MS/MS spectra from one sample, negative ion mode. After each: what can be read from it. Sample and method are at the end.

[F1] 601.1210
Peak: 57.0345, Intensity: 4.60 <C3H5O->
Peak: 59.0139, Intensity: 9.10 <C2H3O2->
Peak: 71.0140, Intensity: 7.70 <C3H3O2->
Peak: 83.0138, Intensity: 7.90 <C4H3O2->
Peak: 107.0141, Intensity: 12.50
Peak: 113.0244, Intensity: 2.70
Peak: 117.0347, Intensity: 2.70
Peak: 123.0088, Intensity: 4.30
Peak: 124.0163, Intensity: 2.20
Peak: 125.0245, Intensity: 100.00 <C6H5O3->
Peak: 151.0037, Intensity: 18.60
Peak: 152.0108, Intensity: 3.40
Peak: 153.0199, Intensity: 3.90
Peak: 160.0166, Intensity: 4.90
Peak: 167.0345, Intensity: 2.30
Peak: 168.0066, Intensity: 3.70
Peak: 169.0143, Intensity: 77.39 <C7H5O5->
Peak: 173.0609, Intensity: 2.20
Peak: 175.0402, Intensity: 9.70 <C10H7O3->
Peak: 177.0188, Intensity: 3.10
Peak: 178.9985, Intensity: 11.50
Peak: 197.0630, Intensity: 2.20
Peak: 211.0251, Intensity: 10.00 <C9H7O6->
Peak: 225.0559, Intensity: 8.50 <C14H9O3->
Peak: 243.0666, Intensity: 2.80
Peak: 259.0618, Intensity: 24.80 <C14H11O5->
Peak: 269.0460, Intensity: 80.42 <C15H9O5->
Peak: 271.0462, Intensity: 13.00 <C11H11O8->
Peak: 287.0563, Intensity: 8.40 <C15H11O6->
Peak: 313.0572, Intensity: 23.60 <C13H13O9->
Peak: 313.1413, Intensity: 2.10
Peak: 386.0897, Intensity: 2.30
Peak: 439.0876, Intensity: 3.40
Peak: 450.2421, Intensity: 2.50
Peak: 583.1105, Intensity: 9.20 <C28H23O14- loss of H2O>
Peak: 601.1216, Intensity: 74.90 <precursor>
Best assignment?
C28H25O15-; most likely C28H26O15 as [M-H]-. No structure assigned. Collision energy 27.5.

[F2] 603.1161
Peak: 59.0139, Intensity: 7.60 <C2H3O2->
Peak: 69.0346, Intensity: 4.80 <C4H5O->
Peak: 89.0400, Intensity: 2.50
Peak: 92.1011, Intensity: 2.90
Peak: 109.0295, Intensity: 34.91 <C6H5O2->
Peak: 123.0454, Intensity: 17.50 <C7H7O2->
Peak: 125.0245, Intensity: 68.31 <C6H5O3->
Peak: 133.0292, Intensity: 11.60 <C8H5O2->
Peak: 137.0241, Intensity: 2.40
Peak: 145.0298, Intensity: 16.70 <C9H5O2->
Peak: 147.0455, Intensity: 3.10
Peak: 150.0321, Intensity: 2.20
Peak: 151.0404, Intensity: 11.60 <C8H7O3->
Peak: 159.0450, Intensity: 2.40
Peak: 161.0242, Intensity: 9.40 <C9H5O3->
Peak: 169.0143, Intensity: 72.71 <C7H5O5->
Peak: 177.0193, Intensity: 100.00 <C9H5O4->
Peak: 187.0403, Intensity: 7.20 <C11H7O3->
Peak: 189.0195, Intensity: 76.51
Peak: 190.0275, Intensity: 15.30 <C10H6O4-•>
Peak: 191.0350, Intensity: 14.20 <C10H7O4->
Peak: 193.0140, Intensity: 7.10 <C9H5O5->
Peak: 201.0194, Intensity: 7.10
Peak: 203.0348, Intensity: 7.50 <C11H7O4->
Peak: 216.0065, Intensity: 8.60
Peak: 217.0145, Intensity: 38.60
Peak: 219.0297, Intensity: 15.70 <C11H7O5->
Peak: 231.0309, Intensity: 13.70 <C12H7O5->
Peak: 255.0310, Intensity: 2.90
Peak: 323.0570, Intensity: 41.21 <C18H11O6->
Peak: 341.0673, Intensity: 63.18 <C18H13O7->
Peak: 433.0960, Intensity: 10.20
Peak: 451.1040, Intensity: 40.80 <C24H19O9->
Peak: 493.0800, Intensity: 7.00 <C25H17O11->
Peak: 543.3528, Intensity: 2.20
Peak: 603.1160, Intensity: 29.91 <precursor>
What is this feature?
C31H23O13-; most likely C31H24O13 as [M-H]-. No structure assigned. Collision energy 27.5.

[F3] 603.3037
Peak: 53.9188, Intensity: 4.60
Peak: 57.0842, Intensity: 5.30
Peak: 59.0139, Intensity: 96.68 <C2H3O2->
Peak: 61.9884, Intensity: 14.50
Peak: 71.0139, Intensity: 12.40 <C3H3O2->
Peak: 85.9888, Intensity: 6.90
Peak: 89.0243, Intensity: 10.00 <C3H5O3->
Peak: 101.0247, Intensity: 8.70 <C4H5O3->
Peak: 113.0256, Intensity: 6.60
Peak: 155.1085, Intensity: 8.80 <C9H15O2->
Peak: 165.1279, Intensity: 12.40 <C11H17O->
Peak: 181.1235, Intensity: 13.50 <C11H17O2->
Peak: 209.1189, Intensity: 59.08 <C12H17O3->
Peak: 227.1286, Intensity: 10.70 <C12H19O4->
Peak: 253.0929, Intensity: 35.69 <C9H17O8->
Peak: 263.2007, Intensity: 15.50 <C17H27O2->
Peak: 289.1822, Intensity: 14.50 <C18H25O3->
Peak: 307.1918, Intensity: 100.00 <C18H27O4->
Peak: 445.2103, Intensity: 14.10 <C21H33O10->
Peak: 543.2805, Intensity: 13.50 <C27H43O11- loss of C2H4O2>
Identity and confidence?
Ion formula C29H47O13-; adduct and structure open. Collision energy 27.5.

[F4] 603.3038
Peak: 59.0139, Intensity: 56.79 <C2H3O2->
Peak: 61.9884, Intensity: 11.40
Peak: 71.0140, Intensity: 7.00 <C3H3O2->
Peak: 83.0137, Intensity: 2.10
Peak: 83.0502, Intensity: 3.70
Peak: 85.0298, Intensity: 2.20
Peak: 89.0245, Intensity: 3.50
Peak: 93.0337, Intensity: 2.50
Peak: 101.0242, Intensity: 6.50 <C4H5O3->
Peak: 108.0213, Intensity: 2.20
Peak: 113.0244, Intensity: 2.70
Peak: 123.0455, Intensity: 2.10
Peak: 125.0973, Intensity: 3.50
Peak: 134.0373, Intensity: 7.70
Peak: 135.0455, Intensity: 7.20 <C8H7O2->
Peak: 147.0446, Intensity: 2.20
Peak: 149.0605, Intensity: 7.30 <C9H9O2->
Peak: 151.0402, Intensity: 2.90
Peak: 163.1130, Intensity: 7.80 <C11H15O->
Peak: 165.1280, Intensity: 2.30
Peak: 171.1029, Intensity: 2.30
Peak: 177.0561, Intensity: 4.20 <C10H9O3->
Peak: 181.1244, Intensity: 2.30
Peak: 185.1182, Intensity: 6.30 <C10H17O3->
Peak: 191.1446, Intensity: 2.20
Peak: 209.1187, Intensity: 100.00 <C12H17O3->
Peak: 225.1148, Intensity: 2.30
Peak: 227.1295, Intensity: 4.00 <C12H19O4->
Peak: 245.1905, Intensity: 10.30 <C17H25O->
Peak: 253.0943, Intensity: 14.79 <C9H17O8->
Peak: 257.0809, Intensity: 2.50
Peak: 263.2037, Intensity: 2.20
Peak: 289.1817, Intensity: 47.19 <C18H25O3->
Peak: 307.1918, Intensity: 40.70 <C18H27O4->
Peak: 353.8093, Intensity: 2.10
Peak: 567.1300, Intensity: 2.10
What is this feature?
Ion formula C29H47O13-; adduct and structure open. Collision energy 27.5.

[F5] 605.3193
Peak: 59.0138, Intensity: 16.10 <C2H3O2->
Peak: 61.9884, Intensity: 36.01
Peak: 71.0138, Intensity: 4.40 <C3H3O2->
Peak: 72.9932, Intensity: 2.60
Peak: 85.0299, Intensity: 2.70
Peak: 87.0086, Intensity: 2.20
Peak: 89.0244, Intensity: 7.30 <C3H5O3->
Peak: 101.0244, Intensity: 6.20 <C4H5O3->
Peak: 111.0817, Intensity: 2.80
Peak: 127.1131, Intensity: 2.60
Peak: 149.0091, Intensity: 3.40
Peak: 153.1287, Intensity: 4.10 <C10H17O->
Peak: 179.1436, Intensity: 3.20
Peak: 181.1233, Intensity: 3.40
Peak: 197.1182, Intensity: 2.60
Peak: 247.2063, Intensity: 6.90 <C17H27O->
Peak: 253.0929, Intensity: 10.70 <C9H17O8->
Peak: 273.1875, Intensity: 3.30
Peak: 283.1345, Intensity: 2.70
Peak: 291.1971, Intensity: 40.89 <C18H27O3->
Peak: 309.2079, Intensity: 100.00 <C18H29O4->
Peak: 510.1158, Intensity: 2.30
Peak: 545.2975, Intensity: 22.50 <C27H45O11- loss of C2H4O2>
Peak: 569.1493, Intensity: 2.20
Which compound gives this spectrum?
Ion formula C29H49O13-; adduct and structure open. Collision energy 27.5.

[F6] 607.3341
Peak: 55.0189, Intensity: 2.40
Peak: 57.0346, Intensity: 2.10
Peak: 59.0138, Intensity: 43.99 <C2H3O2->
Peak: 61.9884, Intensity: 4.50
Peak: 71.0138, Intensity: 24.80 <C3H3O2->
Peak: 73.0293, Intensity: 7.10 <C3H5O2->
Peak: 83.0139, Intensity: 2.20
Peak: 85.0295, Intensity: 10.10 <C4H5O2->
Peak: 89.0245, Intensity: 18.51 <C3H5O3->
Peak: 95.0141, Intensity: 2.30
Peak: 96.9603, Intensity: 3.90
Peak: 101.0244, Intensity: 16.80 <C4H5O3->
Peak: 113.0243, Intensity: 7.40 <C5H5O3->
Peak: 119.0353, Intensity: 6.50 <C4H7O4->
Peak: 123.0454, Intensity: 4.40 <C7H7O2->
Peak: 125.0242, Intensity: 6.90 <C6H5O3->
Peak: 167.0349, Intensity: 9.40 <C8H7O4->
Peak: 223.0978, Intensity: 5.60 <C12H15O4->
Peak: 385.1282, Intensity: 7.20
Peak: 385.2597, Intensity: 24.80 <C21H37O6->
Peak: 547.3135, Intensity: 100.00 <C27H47O11- loss of C2H4O2>
What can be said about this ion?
Ion formula C29H51O13-; adduct and structure open. Collision energy 27.5.

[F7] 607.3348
Peak: 55.0190, Intensity: 2.10
Peak: 59.0139, Intensity: 50.29 <C2H3O2->
Peak: 71.0139, Intensity: 25.71 <C3H3O2->
Peak: 73.0296, Intensity: 7.70 <C3H5O2->
Peak: 83.0140, Intensity: 3.10
Peak: 85.0297, Intensity: 6.80 <C4H5O2->
Peak: 87.0089, Intensity: 2.70
Peak: 88.9882, Intensity: 2.60
Peak: 89.0244, Intensity: 16.80 <C3H5O3->
Peak: 95.0142, Intensity: 2.60
Peak: 101.0247, Intensity: 17.70 <C4H5O3->
Peak: 113.0247, Intensity: 8.00 <C5H5O3->
Peak: 119.0352, Intensity: 6.60 <C4H7O4->
Peak: 123.0455, Intensity: 3.40
Peak: 125.0244, Intensity: 9.60 <C6H5O3->
Peak: 167.0351, Intensity: 11.20 <C8H7O4->
Peak: 223.0981, Intensity: 3.20
Peak: 367.2483, Intensity: 2.30
Peak: 385.1295, Intensity: 6.90
Peak: 385.2596, Intensity: 24.40 <C21H37O6->
Peak: 518.8290, Intensity: 2.00
Peak: 547.3132, Intensity: 100.00 <C27H47O11- loss of C2H4O2>
Annotation?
Ion formula C29H51O13-; adduct and structure open. Collision energy 27.5.

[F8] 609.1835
Peak: 59.0139, Intensity: 2.50
Peak: 65.0033, Intensity: 15.00 <C4HO->
Peak: 83.0139, Intensity: 9.10 <C4H3O2->
Peak: 107.0140, Intensity: 23.00
Peak: 123.0088, Intensity: 3.50
Peak: 124.0168, Intensity: 6.40
Peak: 125.0245, Intensity: 18.51 <C6H5O3->
Peak: 149.0243, Intensity: 7.20 <C8H5O3->
Peak: 151.0039, Intensity: 100.00
Peak: 151.0399, Intensity: 13.70 <C8H7O3->
Peak: 152.0117, Intensity: 33.69 <C7H4O4-•>
Peak: 166.0272, Intensity: 31.81 <C8H6O4-•>
Peak: 167.0351, Intensity: 10.40 <C8H7O4->
Peak: 169.0144, Intensity: 4.40 <C7H5O5->
Peak: 175.0040, Intensity: 7.10
Peak: 178.9987, Intensity: 46.61
Peak: 187.0397, Intensity: 4.30 <C11H7O3->
Peak: 191.0356, Intensity: 5.30 <C10H7O4->
Peak: 192.0065, Intensity: 6.00
Peak: 193.0143, Intensity: 17.40 <C9H5O5->
Peak: 214.0277, Intensity: 2.50
Peak: 215.0352, Intensity: 15.70 <C12H7O4->
Peak: 229.0519, Intensity: 2.10
Peak: 231.0297, Intensity: 3.10
Peak: 255.0298, Intensity: 4.40
Peak: 257.0440, Intensity: 4.50
Peak: 273.0405, Intensity: 3.00
Peak: 283.0249, Intensity: 4.40
Peak: 301.0361, Intensity: 48.90 <C15H9O7->
Peak: 313.0927, Intensity: 7.00 <C14H17O8->
Peak: 318.0387, Intensity: 5.80
Peak: 319.0463, Intensity: 6.10 <C15H11O8->
Peak: 339.0729, Intensity: 7.90 <C15H15O9->
Peak: 447.0926, Intensity: 3.90
Peak: 465.1041, Intensity: 35.89 <C21H21O12->
Identity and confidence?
C28H33O15-; most likely C28H34O15 as [M-H]-. No structure assigned. Collision energy 27.5.

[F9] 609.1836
Peak: 59.0138, Intensity: 12.50
Peak: 63.0240, Intensity: 2.10 <C5H3->
Peak: 65.0034, Intensity: 17.80 <C4HO->
Peak: 71.0140, Intensity: 3.50
Peak: 83.0141, Intensity: 12.20 <C4H3O2->
Peak: 85.0296, Intensity: 3.20
Peak: 89.0245, Intensity: 3.30
Peak: 107.0140, Intensity: 29.00
Peak: 108.0219, Intensity: 9.40
Peak: 123.0457, Intensity: 2.80 <C7H7O2->
Peak: 125.0246, Intensity: 12.30 <C6H5O3->
Peak: 134.0375, Intensity: 32.91 <C8H6O2-•>
Peak: 136.0168, Intensity: 2.70
Peak: 149.0609, Intensity: 21.40 <C9H9O2->
Peak: 151.0037, Intensity: 100.00
Peak: 164.0115, Intensity: 7.60
Peak: 165.0196, Intensity: 4.00 <C8H5O4->
Peak: 169.0145, Intensity: 6.80 <C7H5O5->
Peak: 175.0407, Intensity: 2.60 <C10H7O3->
Peak: 177.0194, Intensity: 4.10 <C9H5O4->
Peak: 196.0011, Intensity: 6.40
Peak: 199.0399, Intensity: 2.50 <C12H7O3->
Peak: 227.0567, Intensity: 2.10
Peak: 257.0831, Intensity: 2.80 <C15H13O4->
Peak: 301.0720, Intensity: 68.21 <C16H13O6->
Peak: 459.1135, Intensity: 7.10
Peak: 463.0693, Intensity: 2.00
Peak: 609.1837, Intensity: 64.01 <precursor>
Which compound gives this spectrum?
Tentative: 7-[(2-O-alpha-L-Rhamnopyranosyl-beta-D-glucopyranosyl)oxy]-4',5-dihydroxy-3'-methoxyflavanone (C28H34O15, [M-H]-), COc1cc(C2CC(=O)c3c(O)cc(OC4OC(CO)C(O)C(O)C4OC4OC(C)C(O)C(O)C4O)cc3O2)ccc1O, or a close isomer. (Flavonoids). Collision energy 27.5.

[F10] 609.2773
Peak: 59.0139, Intensity: 100.00 <C2H3O2->
Peak: 71.0138, Intensity: 48.80 <C3H3O2->
Peak: 72.9932, Intensity: 3.40
Peak: 83.0141, Intensity: 3.00
Peak: 85.0295, Intensity: 10.10 <C4H5O2->
Peak: 89.0244, Intensity: 57.32 <C3H5O3->
Peak: 95.0138, Intensity: 5.30 <C5H3O2->
Peak: 101.0245, Intensity: 23.71 <C4H5O3->
Peak: 113.0245, Intensity: 17.20 <C5H5O3->
Peak: 119.0349, Intensity: 19.70 <C4H7O4->
Peak: 133.0145, Intensity: 4.30 <C4H5O5->
Peak: 137.0972, Intensity: 3.00
Peak: 143.0349, Intensity: 2.90
Peak: 161.0457, Intensity: 7.20 <C6H9O5->
Peak: 179.0560, Intensity: 21.30 <C6H11O6->
Peak: 549.2557, Intensity: 22.40 <C25H41O13- loss of C2H4O2>
What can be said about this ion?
Ion formula C27H45O15-; adduct and structure open. Collision energy 27.5.

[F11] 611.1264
Peak: 59.0139, Intensity: 8.50 <C2H3O2->
Peak: 72.9933, Intensity: 3.00
Peak: 87.0088, Intensity: 10.90 <C3H3O3->
Peak: 103.0036, Intensity: 5.00 <C3H3O4->
Peak: 108.0219, Intensity: 15.60 <C6H4O2-•>
Peak: 109.0296, Intensity: 6.30 <C6H5O2->
Peak: 112.9881, Intensity: 6.40 <C4HO4->
Peak: 119.0503, Intensity: 71.39 <C8H7O->
Peak: 135.0452, Intensity: 4.50 <C8H7O2->
Peak: 149.0092, Intensity: 28.91 <C4H5O6->
Peak: 152.0116, Intensity: 9.20
Peak: 153.0198, Intensity: 4.50 <C7H5O4->
Peak: 163.0402, Intensity: 100.00 <C9H7O3->
Peak: 179.0345, Intensity: 3.00
Peak: 295.0461, Intensity: 19.90 <C13H11O8->
Peak: 309.1194, Intensity: 3.60
Peak: 315.0717, Intensity: 16.60 <C13H15O9->
What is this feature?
Ion C26H27O17-; neutral C26H28O17, RDBE 13; structure open. Collision energy 27.5.

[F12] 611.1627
Peak: 57.0346, Intensity: 3.20
Peak: 59.0138, Intensity: 5.00 <C2H3O2->
Peak: 65.0033, Intensity: 10.30 <C4HO->
Peak: 83.0139, Intensity: 8.10 <C4H3O2->
Peak: 107.0139, Intensity: 26.20
Peak: 109.0298, Intensity: 3.10
Peak: 123.0453, Intensity: 5.10 <C7H7O2->
Peak: 124.0168, Intensity: 3.50
Peak: 125.0245, Intensity: 57.32 <C6H5O3->
Peak: 133.0294, Intensity: 4.50 <C8H5O2->
Peak: 135.0452, Intensity: 4.50 <C8H7O2->
Peak: 137.0243, Intensity: 3.20
Peak: 149.0247, Intensity: 7.90 <C8H5O3->
Peak: 150.0326, Intensity: 9.90
Peak: 151.0038, Intensity: 100.00
Peak: 151.0400, Intensity: 12.40 <C8H7O3->
Peak: 152.0115, Intensity: 9.00
Peak: 153.0195, Intensity: 24.69 <C7H5O4->
Peak: 169.0152, Intensity: 5.50 <C7H5O5->
Peak: 175.0039, Intensity: 9.70
Peak: 175.0400, Intensity: 7.30 <C10H7O3->
Peak: 177.0195, Intensity: 9.80 <C9H5O4->
Peak: 178.9987, Intensity: 80.81
Peak: 181.0143, Intensity: 15.70 <C8H5O5->
Peak: 199.0401, Intensity: 9.90 <C12H7O3->
Peak: 217.0508, Intensity: 3.30
Peak: 241.0514, Intensity: 6.90 <C14H9O4->
Peak: 256.0381, Intensity: 3.20
Peak: 275.0562, Intensity: 13.90 <C14H11O6->
Peak: 284.0325, Intensity: 10.20 <C15H8O6-•>
Peak: 285.0409, Intensity: 82.18 <C15H9O6->
Peak: 303.0515, Intensity: 51.90 <C15H11O7->
Peak: 341.0514, Intensity: 8.00 <C14H13O10->
Peak: 447.0935, Intensity: 12.90 <C21H19O11->
Peak: 449.1100, Intensity: 60.99 <C21H21O11->
Peak: 465.1054, Intensity: 8.10 <C21H21O12->
What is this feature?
C27H31O16-; most likely C27H32O16 as [M-H]-. No structure assigned. Likely class: Flavonoids. Collision energy 27.5.

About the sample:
Study organism: Cercis glabra
Mass spectrometer: Q Exactive
Project: Reference metabolome of Cercis glabra, several tissues, redundant spectra removed
